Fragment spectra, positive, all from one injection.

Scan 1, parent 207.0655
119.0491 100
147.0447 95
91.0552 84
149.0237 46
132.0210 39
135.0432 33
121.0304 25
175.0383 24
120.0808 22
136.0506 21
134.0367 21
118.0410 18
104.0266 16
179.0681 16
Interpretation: Formula only (level 4): ion C11H11O4+; adduct uncertain. It comes off at 3.4 min.
Fragment ions: m/z 91.0552 C7H7+ | m/z 104.0266 C7H4O+• | m/z 118.0410 C8H6O+• | m/z 119.0491 C8H7O+ loss of C3H4O3 | m/z 134.0367 C8H6O2+• | m/z 147.0447 C9H7O2+ loss of C2H4O2 | m/z 149.0237 C8H5O3+ loss of C3H6O

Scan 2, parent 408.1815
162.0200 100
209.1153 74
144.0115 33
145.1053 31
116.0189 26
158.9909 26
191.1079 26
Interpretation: Unknown. It comes off at 3.0 min.

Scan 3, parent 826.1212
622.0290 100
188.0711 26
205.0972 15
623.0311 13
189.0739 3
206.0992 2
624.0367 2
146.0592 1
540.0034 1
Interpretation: Not annotated. It comes off at 0.9 min.

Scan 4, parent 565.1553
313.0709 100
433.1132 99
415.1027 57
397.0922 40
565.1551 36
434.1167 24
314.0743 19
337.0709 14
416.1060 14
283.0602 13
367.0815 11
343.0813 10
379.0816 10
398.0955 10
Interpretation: Composition C26H29O14+; not identified further. Class: Flavonoids. Estimated probability 1.00. It comes off at 3.7 min.
Fragment ions: m/z 283.0602 C16H11O5+ | m/z 313.0709 C17H13O6+ | m/z 337.0709 C19H13O6+ | m/z 343.0813 C18H15O7+ | m/z 367.0815 C20H15O7+ | m/z 397.0922 C21H17O8+ | m/z 415.1027 C21H19O9+ | m/z 433.1132 C21H21O10+ | m/z 565.1551 C26H29O14+ precursor

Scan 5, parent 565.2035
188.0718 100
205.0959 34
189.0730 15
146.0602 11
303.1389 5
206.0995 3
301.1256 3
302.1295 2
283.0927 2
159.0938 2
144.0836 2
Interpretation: No confident match or formula. It comes off at 0.9 min.

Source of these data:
Source given for the study: food metagenome
MS platform: maXis
Preparation in this study: Standard ethanol extraction of food; C18 reversed-phase UHPLC, Bruker maXis Impact, positive polarity LC-MS/MS.
This injection: method: C18 RP-UHPLC, positive polarity, maXis Impact; material: food; extract: ethanol; food item: Greens with beets
Title: GFOP - Food - Plate9 complex
